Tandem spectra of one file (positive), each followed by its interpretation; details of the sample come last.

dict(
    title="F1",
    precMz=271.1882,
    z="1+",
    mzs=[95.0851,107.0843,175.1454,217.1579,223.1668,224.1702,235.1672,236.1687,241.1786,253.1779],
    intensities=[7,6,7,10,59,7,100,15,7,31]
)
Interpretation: Likely formula C15H26O4 ([M+H]+, ion C15H27O4+). Observed at 2.6 min.
Peak assignments: 253.1779 C15H25O3+ | 241.1786 C14H25O3+ | 235.1672 C15H23O2+ | 223.1668 C14H23O2+ | 217.1579 C15H21O+ | 175.1454 C13H19+ | 107.0843 C8H11+ | 95.0851 C7H11+

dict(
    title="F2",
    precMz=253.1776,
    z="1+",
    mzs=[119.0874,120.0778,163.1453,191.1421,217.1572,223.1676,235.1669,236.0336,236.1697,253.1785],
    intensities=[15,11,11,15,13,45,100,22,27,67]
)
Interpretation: Ion formula C15H25O3+; adduct and structure open. Observed at 2.6 min.
Peak assignments: 253.1785 precursor | 235.1669 C15H23O2+ | 223.1676 C14H23O2+ | 217.1572 C15H21O+ | 191.1421 C13H19O+ | 163.1453 C12H19+

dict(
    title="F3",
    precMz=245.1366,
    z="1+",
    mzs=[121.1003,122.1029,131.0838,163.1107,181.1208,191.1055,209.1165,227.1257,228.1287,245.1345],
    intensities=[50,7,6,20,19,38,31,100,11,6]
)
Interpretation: Likely formula C12H20O5 ([M+H]+, ion C12H21O5+). Observed at 2.6 min.
Peak assignments: 245.1345 precursor | 227.1257 C12H19O4+ | 209.1165 C12H17O3+ | 191.1055 C12H15O2+ | 181.1208 C11H17O2+ | 163.1107 C11H15O+ | 131.0838 C10H11+ | 121.1003 C9H13+

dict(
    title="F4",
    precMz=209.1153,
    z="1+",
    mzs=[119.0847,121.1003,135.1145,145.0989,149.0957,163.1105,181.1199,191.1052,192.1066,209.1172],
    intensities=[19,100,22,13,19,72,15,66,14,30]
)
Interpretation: Ion formula C12H17O3+; adduct and structure open. Observed at 2.6 min.
Peak assignments: 209.1172 precursor | 191.1052 C12H15O2+ | 181.1199 C11H17O2+ | 163.1105 C11H15O+ | 149.0957 C10H13O+ | 145.0989 C11H13+ | 135.1145 C10H15+ | 121.1003 C9H13+ | 119.0847 C9H11+

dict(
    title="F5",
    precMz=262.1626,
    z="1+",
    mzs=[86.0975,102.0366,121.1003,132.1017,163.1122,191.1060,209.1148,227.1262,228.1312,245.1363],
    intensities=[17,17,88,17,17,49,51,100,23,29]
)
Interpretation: Likely formula C12H20O5 ([M+NH4]+, ion C12H24NO5+). Observed at 2.6 min.
Peak assignments: 245.1363 C12H21O5+ | 227.1262 C12H19O4+ | 209.1148 C12H17O3+ | 191.1060 C12H15O2+ | 121.1003 C9H13+

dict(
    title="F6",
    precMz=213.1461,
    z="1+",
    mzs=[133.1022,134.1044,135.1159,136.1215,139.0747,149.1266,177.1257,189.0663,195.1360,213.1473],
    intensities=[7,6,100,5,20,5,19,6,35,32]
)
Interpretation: Likely formula C12H20O3 ([M+H]+, ion C12H21O3+). Observed at 2.7 min.
Structure candidates for C12H20O3 [M+H]+, most likely first: cucurbic acid, CCC=CCC1C(O)CCC1CC(=O)O: 0.49 | CCC=CCC1CCC(O)C1CC(=O)O: 0.04 | CCCCCC12OC(=O)CC1CCC2O: 0.03 | other: 0.44
Peak assignments: 213.1473 precursor | 195.1360 C12H19O2+ | 177.1257 C12H17O+ | 139.0747 C8H11O2+ | 135.1159 C10H15+

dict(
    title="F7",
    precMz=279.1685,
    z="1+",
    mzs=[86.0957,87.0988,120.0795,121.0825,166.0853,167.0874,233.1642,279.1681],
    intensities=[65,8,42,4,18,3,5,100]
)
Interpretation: Tentative: H-Leu-Phe-OH (C15H22N2O3, [M+H]+), CC(C)CC(N)C(=O)NC(Cc1ccccc1)C(=O)O, or a close isomer. Observed at 2.7 min.
Peak assignments: 279.1681 precursor | 166.0853 C9H12NO2+ | 120.0795 C8H10N+ | 86.0957 C5H12N+

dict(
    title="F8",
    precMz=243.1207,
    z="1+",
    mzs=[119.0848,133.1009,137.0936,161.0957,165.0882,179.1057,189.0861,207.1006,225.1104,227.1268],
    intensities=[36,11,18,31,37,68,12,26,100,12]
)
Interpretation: Likely formula C12H18O5 ([M+H]+, ion C12H19O5+). Observed at 2.7 min.
Structure candidates for C12H18O5 [M+H]+, most likely first: O=C(O)CCC12CCCCC1(O)OC(=O)CC2: 0.10 | O=C(O)CCC1(CCC(=O)O)CCCCC1=O: 0.09 | O=C(O)CCCCC1C(=O)CCC1CC(=O)O (in silico): 0.07 | CC1CCC(CC(=O)O)C(CCC(=O)O)C1=O: 0.05 | 3-[3-(2-carboxyethyl)-2-oxocyclohexyl]propanoic acid, O=C(O)CCC1CCCC(CCC(=O)O)C1=O: 0.04 | other: 0.65
Peak assignments: 225.1104 C12H17O4+ | 207.1006 C12H15O3+ | 179.1057 C11H15O2+ | 165.0882 C10H13O2+ | 161.0957 C11H13O+ | 137.0936 C9H13O+ | 133.1009 C10H13+ | 119.0848 C9H11+

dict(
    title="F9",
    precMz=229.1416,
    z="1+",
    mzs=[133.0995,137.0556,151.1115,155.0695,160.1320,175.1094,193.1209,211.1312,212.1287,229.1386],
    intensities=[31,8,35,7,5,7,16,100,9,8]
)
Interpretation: Likely formula C12H20O4 ([M+H]+, ion C12H21O4+). Observed at 2.7 min.
Peak assignments: 211.1312 C12H19O3+ | 193.1209 C12H17O2+ | 175.1094 C12H15O+ | 155.0695 C8H11O3+ | 151.1115 C10H15O+ | 133.0995 C10H13+

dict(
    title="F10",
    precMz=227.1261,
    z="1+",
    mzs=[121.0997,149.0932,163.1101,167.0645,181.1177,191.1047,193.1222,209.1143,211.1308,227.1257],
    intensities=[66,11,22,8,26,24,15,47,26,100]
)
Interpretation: Likely formula C12H18O4 ([M+H]+, ion C12H19O4+). Observed at 2.7 min.
Structure candidates for C12H18O4 [M+H]+, most likely first: 3,7-Dimethyl-2E,6E-decadien-1,10-dioic acid, CC(=CC(=O)O)CCC=C(C)CCC(=O)O: 0.05 | 12-hydroxyjasmonic acid, O=C(O)CC1CCC(=O)C1CC=CCCO: 0.03 | other: 0.92
Peak assignments: 227.1257 precursor | 209.1143 C12H17O3+ | 191.1047 C12H15O2+ | 163.1101 C11H15O+ | 121.0997 C9H13+

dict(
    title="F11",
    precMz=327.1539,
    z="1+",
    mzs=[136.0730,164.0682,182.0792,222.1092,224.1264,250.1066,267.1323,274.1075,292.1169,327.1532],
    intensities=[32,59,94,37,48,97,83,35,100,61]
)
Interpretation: Ion formula C15H23N2O6+; adduct and structure open. Observed at 2.8 min.
Peak assignments: 327.1532 precursor | 292.1169 C15H18NO5+ | 274.1075 C15H16NO4+ | 267.1323 C13H19N2O4+ | 250.1066 C13H16NO4+ | 224.1264 C12H18NO3+ | 222.1092 C12H16NO3+ | 182.0792 C9H12NO3+ | 164.0682 C9H10NO2+

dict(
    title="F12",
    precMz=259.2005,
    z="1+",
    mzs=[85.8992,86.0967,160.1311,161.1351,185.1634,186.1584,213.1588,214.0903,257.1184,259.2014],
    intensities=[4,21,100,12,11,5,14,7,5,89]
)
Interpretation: Likely formula C13H26N2O3 ([M+H]+, ion C13H27N2O3+). Observed at 3.2 min.
Peak assignments: 259.2014 precursor | 213.1588 C11H21N2O2+ | 185.1634 C10H21N2O+ | 160.1311 C8H18NO2+ | 86.0967 C5H12N+

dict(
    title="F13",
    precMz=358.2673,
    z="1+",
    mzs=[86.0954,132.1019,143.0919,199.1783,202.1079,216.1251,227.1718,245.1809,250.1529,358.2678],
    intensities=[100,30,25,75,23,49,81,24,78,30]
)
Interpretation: Likely formula C18H35N3O4 ([M+H]+, ion C18H36N3O4+). Observed at 3.2 min.
Peak assignments: 358.2678 precursor | 227.1718 C12H23N2O2+ | 199.1783 C11H23N2O+ | 132.1019 C6H14NO2+ | 86.0954 C5H12N+

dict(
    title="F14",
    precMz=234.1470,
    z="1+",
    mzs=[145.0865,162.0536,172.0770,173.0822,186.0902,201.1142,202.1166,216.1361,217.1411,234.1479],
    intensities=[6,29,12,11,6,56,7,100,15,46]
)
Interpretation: Ion formula C14H20NO2+; adduct and structure open. Class: Indoles and derivatives. Observed at 3.2 min.
Peak assignments: 234.1479 precursor | 216.1361 C14H18NO+ | 186.0902 C12H12NO+ | 162.0536 C9H8NO2+

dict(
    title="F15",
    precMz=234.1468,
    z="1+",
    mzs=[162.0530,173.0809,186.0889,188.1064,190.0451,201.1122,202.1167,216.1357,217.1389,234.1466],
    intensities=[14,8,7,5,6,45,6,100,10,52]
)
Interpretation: Ion formula C14H20NO2+; adduct and structure open. Class: Indoles and derivatives. Observed at 3.2 min.
Peak assignments: 234.1466 precursor | 216.1357 C14H18NO+ | 188.1064 C12H14NO+ | 186.0889 C12H12NO+ | 162.0530 C9H8NO2+

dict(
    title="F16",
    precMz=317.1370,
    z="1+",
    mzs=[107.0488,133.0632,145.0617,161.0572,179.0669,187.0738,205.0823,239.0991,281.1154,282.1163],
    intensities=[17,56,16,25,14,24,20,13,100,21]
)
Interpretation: Likely formula C18H20O5 ([M+H]+, ion C18H21O5+). Observed at 3.2 min.
Peak assignments: 281.1154 C18H17O3+ | 205.0823 C12H13O3+ | 187.0738 C12H11O2+ | 161.0572 C10H9O2+ | 133.0632 C9H9O+ | 107.0488 C7H7O+

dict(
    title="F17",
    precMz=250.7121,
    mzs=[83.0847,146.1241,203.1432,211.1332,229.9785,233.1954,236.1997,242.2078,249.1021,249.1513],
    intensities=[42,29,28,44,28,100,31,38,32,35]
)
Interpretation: No annotation. Observed at 3.4 min.

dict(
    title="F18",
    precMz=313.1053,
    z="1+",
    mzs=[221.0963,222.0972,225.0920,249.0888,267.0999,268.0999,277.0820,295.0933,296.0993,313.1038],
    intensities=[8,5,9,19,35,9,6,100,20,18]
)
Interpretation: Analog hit: Hydrangenol | O=C1OC(c2ccc(O)cc2)Cc2cccc(O)c21 | [M+H]+ | delta +56.0262 | +C3H4O. Formula C18H16O5, [M+H]+. The scaffold is a hypothesis. Observed at 3.4 min.
Peak assignments: 313.1038 precursor | 295.0933 C18H15O4+ | 277.0820 C18H13O3+ | 267.0999 C17H15O3+ | 249.0888 C17H13O2+ | 221.0963 C16H13O+

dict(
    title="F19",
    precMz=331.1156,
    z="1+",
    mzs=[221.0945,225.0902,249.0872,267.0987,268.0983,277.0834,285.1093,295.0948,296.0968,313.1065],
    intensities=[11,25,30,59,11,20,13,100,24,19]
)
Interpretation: Likely formula C18H18O6 ([M+H]+, ion C18H19O6+). Observed at 3.4 min.
Structure candidates for C18H18O6 [M+H]+, most likely first: O=C(O)CCc1ccc(O)c(-c2cc(CCC(=O)O)ccc2O)c1: 0.25 | O=C(O)CCc1ccc(Oc2cc(CCC(=O)O)ccc2O)cc1: 0.08 | other: 0.67
Peak assignments: 313.1065 C18H17O5+ | 295.0948 C18H15O4+ | 285.1093 C17H17O4+ | 277.0834 C18H13O3+ | 267.0987 C17H15O3+ | 249.0872 C17H13O2+ | 225.0902 C15H13O2+ | 221.0945 C16H13O+

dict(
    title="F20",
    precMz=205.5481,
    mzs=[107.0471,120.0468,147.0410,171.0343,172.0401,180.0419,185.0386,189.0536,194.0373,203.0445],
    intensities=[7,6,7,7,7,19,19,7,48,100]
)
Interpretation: Unassigned. Observed at 3.4 min.

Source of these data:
Species: Mus musculus
Instrument: maXis
Preparation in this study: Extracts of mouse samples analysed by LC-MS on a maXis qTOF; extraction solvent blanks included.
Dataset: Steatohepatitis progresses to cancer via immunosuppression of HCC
